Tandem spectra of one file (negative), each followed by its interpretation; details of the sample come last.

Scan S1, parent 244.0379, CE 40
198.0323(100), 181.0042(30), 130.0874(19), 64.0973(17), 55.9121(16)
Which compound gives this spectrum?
Ion formula C10H11ClNO4-; adduct and structure open. Eluted at 3.3 min.
Peak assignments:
- 181.0042 = C9H6ClO2-
- 198.0323 = C9H9ClNO2-

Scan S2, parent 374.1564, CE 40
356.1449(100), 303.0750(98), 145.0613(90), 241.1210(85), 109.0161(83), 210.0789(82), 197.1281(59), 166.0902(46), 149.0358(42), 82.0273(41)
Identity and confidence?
Ion formula C15H24N3O8-; adduct and structure open. Eluted at 3.4 min.
Peak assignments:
- 109.0161 = C5H3NO2-•
- 145.0613 = C5H9N2O3-
- 197.1281 = C10H17N2O2-
- 210.0789 = C13H10N2O-•
- 241.1210 = C14H15N3O-•
- 356.1449 = C15H22N3O7-

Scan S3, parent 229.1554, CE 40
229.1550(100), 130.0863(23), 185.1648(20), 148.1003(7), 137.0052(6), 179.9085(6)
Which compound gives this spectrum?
Ion C11H21N2O3-, likely [M-H]- of C11H22N2O3; structure open. Eluted at 3.4 min.
Possible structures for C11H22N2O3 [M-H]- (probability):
- Valylleucine, CC(C)CC(NC(=O)C(N)C(C)C)C(=O)O: 35%
- 2-(5-aminopentanoylamino)-4-methylpentanoic acid, CC(C)CC(NC(=O)CCCCN)C(=O)O: 21%
- not listed: 44%
Peak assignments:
- 130.0863 = C6H12NO2-
- 148.1003 = C9H12N2-•
- 185.1648 = C10H21N2O-
- 229.1550 = C11H21N2O3- precursor

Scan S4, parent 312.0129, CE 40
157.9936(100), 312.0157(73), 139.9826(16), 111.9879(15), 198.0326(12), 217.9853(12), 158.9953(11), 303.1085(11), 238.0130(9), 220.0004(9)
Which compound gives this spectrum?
No annotation. Eluted at 3.5 min.

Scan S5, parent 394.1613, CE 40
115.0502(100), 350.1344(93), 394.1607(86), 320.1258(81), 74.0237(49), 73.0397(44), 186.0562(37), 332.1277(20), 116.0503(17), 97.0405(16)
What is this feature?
Ion formula C18H24N3O7-; adduct and structure open. Class: Polypeptides. Eluted at 4.0 min.
Peak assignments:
- 73.0397 = C2H5N2O-
- 74.0237 = C2H4NO2-
- 97.0405 = C4H5N2O-
- 115.0502 = C4H7N2O2-
- 116.0503 = C8H6N-
- 350.1344 = C16H20N3O6-
- 394.1607 = C18H24N3O7- precursor

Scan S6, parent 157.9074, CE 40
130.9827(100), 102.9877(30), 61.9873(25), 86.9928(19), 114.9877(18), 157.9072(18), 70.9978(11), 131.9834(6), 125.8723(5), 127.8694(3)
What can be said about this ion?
Not annotated. Eluted at 4.1 min.

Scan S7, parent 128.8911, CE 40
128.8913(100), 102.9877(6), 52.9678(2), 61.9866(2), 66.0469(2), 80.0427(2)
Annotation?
Not annotated. Eluted at 4.1 min.

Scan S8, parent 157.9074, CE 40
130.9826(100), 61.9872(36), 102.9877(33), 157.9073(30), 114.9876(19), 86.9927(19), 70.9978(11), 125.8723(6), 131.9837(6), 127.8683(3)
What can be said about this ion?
No annotation. Eluted at 4.4 min.

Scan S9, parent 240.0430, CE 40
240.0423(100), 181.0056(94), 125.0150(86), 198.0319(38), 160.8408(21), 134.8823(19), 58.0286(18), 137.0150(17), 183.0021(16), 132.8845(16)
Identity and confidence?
Ion C11H11ClNO3-, likely [M-H]- of C11H12ClNO3; structure open. Eluted at 5.6 min.
Possible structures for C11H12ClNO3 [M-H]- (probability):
- N-acetyl-4-chlorophenylalanine, CC(=O)NC(Cc1ccc(Cl)cc1)C(=O)O: 21%
- 2-acetamido-3-(3-chlorophenyl)propanoic acid, CC(=O)NC(Cc1cccc(Cl)c1)C(=O)O: 9%
- 2-acetamido-3-(2-chlorophenyl)propanoic acid, CC(=O)NC(Cc1ccccc1Cl)C(=O)O: 7%
- not listed: 63%
Peak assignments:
- 58.0286 = C2H4NO-
- 125.0150 = C7H6Cl-
- 137.0150 = C8H6Cl-
- 181.0056 = C9H6ClO2-
- 198.0319 = C9H9ClNO2-
- 240.0423 = C11H11ClNO3- precursor

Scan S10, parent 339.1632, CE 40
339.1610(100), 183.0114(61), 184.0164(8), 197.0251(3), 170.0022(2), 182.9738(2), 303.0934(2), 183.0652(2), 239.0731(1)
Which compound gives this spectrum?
Ion C18H27O4S-, likely [M-H]- of C18H28O4S; structure open. Eluted at 6.0 min.
Peak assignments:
- 183.0114 = C8H7O3S-
- 339.1610 = C18H27O4S- precursor

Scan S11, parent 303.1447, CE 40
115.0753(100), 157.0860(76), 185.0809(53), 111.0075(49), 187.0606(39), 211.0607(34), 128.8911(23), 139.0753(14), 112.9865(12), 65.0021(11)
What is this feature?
Ion C14H23O7-, likely [M-H]- of C14H24O7; structure open. Class: Carboxylic acids and derivatives. Eluted at 6.0 min.
Possible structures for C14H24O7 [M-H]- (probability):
- 1,3-Dibutyl citrate, CCCCOC(=O)CC(O)(CC(=O)OCCCC)C(=O)O: 38%
- CC(C)COC(=O)CC(O)(CC(=O)OCC(C)C)C(=O)O: 16%
- 5-butoxy-3-butoxycarbonyl-3-hydroxy-5-oxopentanoic acid, CCCCOC(=O)CC(O)(CC(=O)O)C(=O)OCCCC: 8%
- CC(C)(C)OC(=O)CC(O)(CC(=O)OC(C)(C)C)C(=O)O: 4%
- CCC(C)OC(=O)CC(O)(CC(=O)OC(C)CC)C(=O)O: 4%
- not listed: 30%
Peak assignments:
- 65.0021 = C4HO-
- 111.0075 = C5H3O3-
- 112.9865 = C4HO4-
- 115.0753 = C6H11O2-
- 139.0753 = C8H11O2-
- 157.0860 = C8H13O3-
- 185.0809 = C9H13O4-
- 187.0606 = C8H11O5-

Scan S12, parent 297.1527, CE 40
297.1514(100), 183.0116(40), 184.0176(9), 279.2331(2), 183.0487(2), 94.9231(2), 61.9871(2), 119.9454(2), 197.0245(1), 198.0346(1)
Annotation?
Ion C16H25O3S-, likely [M-H]- of C16H26O3S; structure open. Eluted at 6.2 min.
Possible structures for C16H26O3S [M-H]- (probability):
- 4-decan-2-ylbenzenesulfonic acid, CCCCCCCCC(C)c1ccc(S(=O)(=O)O)cc1: 23%
- 4-decan-3-ylbenzenesulfonic acid, CCCCCCCC(CC)c1ccc(S(=O)(=O)O)cc1: 6%
- C10-LAS, CCCCCCC(CCC)c1ccc(S(=O)(=O)O)cc1: 4%
- 4-decan-5-ylbenzenesulfonic acid, CCCCCC(CCCC)c1ccc(S(=O)(=O)O)cc1: 4%
- not listed: 63%
Peak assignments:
- 183.0116 = C8H7O3S-
- 297.1514 = C16H25O3S- precursor

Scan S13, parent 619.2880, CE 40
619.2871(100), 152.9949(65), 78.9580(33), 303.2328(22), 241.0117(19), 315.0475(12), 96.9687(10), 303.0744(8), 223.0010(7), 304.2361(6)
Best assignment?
Level 3: LPI 20:4 | C29H49O12P | [M-H]-. The chain is known only by its carbons and double bonds. Eluted at 6.2 min.
Peak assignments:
- 78.9580 = O3P-
- 96.9687 = H2O4P-
- 152.9949 = C3H6O5P-
- 315.0475 = C9H16O10P-
- 619.2871 = C29H48O12P- precursor

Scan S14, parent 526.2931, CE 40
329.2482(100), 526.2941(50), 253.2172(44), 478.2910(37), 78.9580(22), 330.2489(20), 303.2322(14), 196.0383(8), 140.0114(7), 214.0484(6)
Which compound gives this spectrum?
LPE 22:5, C27H46NO7P, [M-H]-; lysophosphatidylethanolamine by its class-specific fragments. Eluted at 6.2 min.
Peak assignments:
- 78.9580 = O3P-
- 140.0114 = C2H7NO4P-
- 526.2941 = C27H45NO7P- precursor

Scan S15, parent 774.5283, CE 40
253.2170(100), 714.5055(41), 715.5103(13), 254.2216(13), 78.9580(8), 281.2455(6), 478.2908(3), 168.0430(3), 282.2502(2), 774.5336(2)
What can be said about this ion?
PC 16:1_16:1, C40H76NO8P, [M+HCOO]-; phosphatidylcholine by its class-specific fragments. Eluted at 6.3 min.
Peak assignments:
- 78.9580 = O3P-
- 714.5055 = C39H73NO8P-

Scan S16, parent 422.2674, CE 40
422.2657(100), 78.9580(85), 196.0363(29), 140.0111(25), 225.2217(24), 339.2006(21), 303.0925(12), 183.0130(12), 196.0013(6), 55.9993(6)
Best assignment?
Ion formula C20H41NO6P-; adduct and structure open. Eluted at 6.3 min.
Peak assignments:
- 78.9580 = O3P-
- 140.0111 = C2H7NO4P-
- 196.0013 = C4H7NO6P-
- 196.0363 = C5H11NO5P-
- 225.2217 = C15H29O-
- 422.2657 = C20H41NO6P- precursor

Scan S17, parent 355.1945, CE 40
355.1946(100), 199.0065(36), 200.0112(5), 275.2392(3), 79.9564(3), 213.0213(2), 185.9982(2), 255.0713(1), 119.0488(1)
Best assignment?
Ion C19H31O4S-, likely [M-H]- of C19H32O4S; structure open. Eluted at 6.3 min.
Peak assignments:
- 199.0065 = C8H7O4S-
- 213.0213 = C9H9O4S-
- 355.1946 = C19H31O4S- precursor

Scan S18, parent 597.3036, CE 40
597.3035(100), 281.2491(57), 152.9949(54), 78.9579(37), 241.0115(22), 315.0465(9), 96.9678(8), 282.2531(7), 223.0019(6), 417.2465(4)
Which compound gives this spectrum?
Lipid LPI 18:1 (C27H51O12P, [M-H]-), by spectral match. Double-bond position and branching are not determined. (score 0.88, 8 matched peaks). Eluted at 6.3 min.
Peak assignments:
- 78.9579 = O3P-
- 152.9949 = C3H6O5P-
- 315.0465 = C9H16O10P-
- 417.2465 = C21H37O8-
- 597.3035 = C27H50O12P- precursor

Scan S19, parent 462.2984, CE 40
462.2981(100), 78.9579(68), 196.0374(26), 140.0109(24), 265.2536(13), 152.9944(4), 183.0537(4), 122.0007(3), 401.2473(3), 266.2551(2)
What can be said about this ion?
Ion C23H45NO6P-, likely [M-H]- of C23H46NO6P; structure open. Class: Glycerophospholipids. Eluted at 6.4 min.
Peak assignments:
- 78.9579 = O3P-
- 122.0007 = C2H5NO3P-
- 140.0109 = C2H7NO4P-
- 152.9944 = C3H6O5P-
- 196.0374 = C5H11NO5P-
- 462.2981 = C23H45NO6P- precursor

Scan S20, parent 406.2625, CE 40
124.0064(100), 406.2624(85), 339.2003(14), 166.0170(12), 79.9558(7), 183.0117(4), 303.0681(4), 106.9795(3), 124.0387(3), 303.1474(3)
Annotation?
Ion C20H40NO5S-, likely [M-H]- of C20H41NO5S; structure open. Eluted at 6.4 min.
Possible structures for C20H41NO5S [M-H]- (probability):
- CCCCCCCCCCCCCCCC(O)CC(=O)NCCS(=O)(=O)O (in silico): 23%
- not listed: 77%
Peak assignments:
- 124.0064 = C2H6NO3S-
- 166.0170 = C4H8NO4S-
- 406.2624 = C20H40NO5S- precursor

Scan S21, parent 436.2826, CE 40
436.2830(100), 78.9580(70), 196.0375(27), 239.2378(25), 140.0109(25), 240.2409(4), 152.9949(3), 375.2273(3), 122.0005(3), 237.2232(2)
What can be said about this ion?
Ion formula C21H43NO6P-; adduct and structure open. Eluted at 6.4 min.
Peak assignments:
- 78.9580 = O3P-
- 140.0109 = C2H7NO4P-
- 152.9949 = C3H6O5P-
- 196.0375 = C5H11NO5P-
- 375.2273 = C19H36O5P-
- 436.2830 = C21H43NO6P- precursor

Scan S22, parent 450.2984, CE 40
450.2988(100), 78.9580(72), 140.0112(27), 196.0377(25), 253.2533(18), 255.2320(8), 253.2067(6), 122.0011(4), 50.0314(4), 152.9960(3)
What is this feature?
Ion formula C22H45NO6P-; adduct and structure open. Eluted at 6.4 min.
Peak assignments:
- 78.9580 = O3P-
- 122.0011 = C2H5NO3P-
- 140.0112 = C2H7NO4P-
- 196.0377 = C5H11NO5P-
- 255.2320 = C16H31O2-
- 450.2988 = C22H45NO6P- precursor

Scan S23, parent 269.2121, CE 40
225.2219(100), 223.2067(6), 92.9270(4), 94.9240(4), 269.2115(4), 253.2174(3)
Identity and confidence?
Ion formula C16H29O3-; adduct and structure open. Eluted at 6.4 min.
Peak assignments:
- 225.2219 = C15H29O-
- 269.2115 = C16H29O3- precursor

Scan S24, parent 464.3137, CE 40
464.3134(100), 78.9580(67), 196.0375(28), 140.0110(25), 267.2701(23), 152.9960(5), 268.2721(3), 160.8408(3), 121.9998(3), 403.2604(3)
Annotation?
Ion formula C23H47NO6P-; adduct and structure open. Eluted at 6.5 min.
Peak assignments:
- 78.9580 = O3P-
- 121.9998 = C2H5NO3P-
- 140.0110 = C2H7NO4P-
- 196.0375 = C5H11NO5P-
- 464.3134 = C23H47NO6P- precursor

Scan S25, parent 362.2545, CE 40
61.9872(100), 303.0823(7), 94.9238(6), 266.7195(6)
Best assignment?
Ion formula C18H36NO6-; adduct and structure open. Eluted at 6.5 min.

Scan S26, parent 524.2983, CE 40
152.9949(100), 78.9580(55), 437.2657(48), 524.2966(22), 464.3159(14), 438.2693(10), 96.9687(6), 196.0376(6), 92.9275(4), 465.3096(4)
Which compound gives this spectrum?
Ion formula C24H47NO9P-; adduct and structure open. Eluted at 6.5 min.
Peak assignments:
- 78.9580 = O3P-
- 96.9687 = H2O4P-
- 152.9949 = C3H6O5P-
- 196.0376 = C5H11NO5P-
- 437.2657 = C21H42O7P-
- 524.2966 = C24H47NO9P- precursor

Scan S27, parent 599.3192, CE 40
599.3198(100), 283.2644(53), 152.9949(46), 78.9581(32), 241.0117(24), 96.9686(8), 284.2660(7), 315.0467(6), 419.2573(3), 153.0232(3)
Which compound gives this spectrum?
[M-H]- of LPI 18:0, C27H53O12P; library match, given at the level the spectrum supports. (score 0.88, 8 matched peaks). Eluted at 6.5 min.
Peak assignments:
- 78.9581 = O3P-
- 96.9686 = H2O4P-
- 152.9949 = C3H6O5P-
- 315.0467 = C9H16O10P-
- 599.3198 = C27H52O12P- precursor

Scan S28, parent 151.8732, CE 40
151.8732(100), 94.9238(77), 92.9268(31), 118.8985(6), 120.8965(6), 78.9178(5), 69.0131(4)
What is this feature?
No annotation. Eluted at 6.8 min.

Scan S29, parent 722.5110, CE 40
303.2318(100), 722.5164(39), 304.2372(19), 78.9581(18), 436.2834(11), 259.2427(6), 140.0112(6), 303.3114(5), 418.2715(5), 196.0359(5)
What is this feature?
Ion C41H73NO7P-, likely [M-H]- of C41H74NO7P; structure open. Eluted at 7.1 min.
Peak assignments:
- 78.9581 = O3P-
- 140.0112 = C2H7NO4P-
- 196.0359 = C5H11NO5P-
- 303.2318 = C20H31O2-
- 418.2715 = C21H41NO5P-
- 722.5164 = C41H73NO7P- precursor

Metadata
Organism or sample type: Homo sapiens
MS platform: Thermo Q Exactive HF-X Orbitrap
Study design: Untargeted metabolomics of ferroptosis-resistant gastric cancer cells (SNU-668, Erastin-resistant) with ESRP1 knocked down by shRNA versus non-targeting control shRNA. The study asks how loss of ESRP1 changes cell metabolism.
Method: negative ion mode
Strain: SNU-668 Erastin-resistant
Material: gastric cancer cells
Genotype: ESRP1 knockdown (shRNA)
Sample: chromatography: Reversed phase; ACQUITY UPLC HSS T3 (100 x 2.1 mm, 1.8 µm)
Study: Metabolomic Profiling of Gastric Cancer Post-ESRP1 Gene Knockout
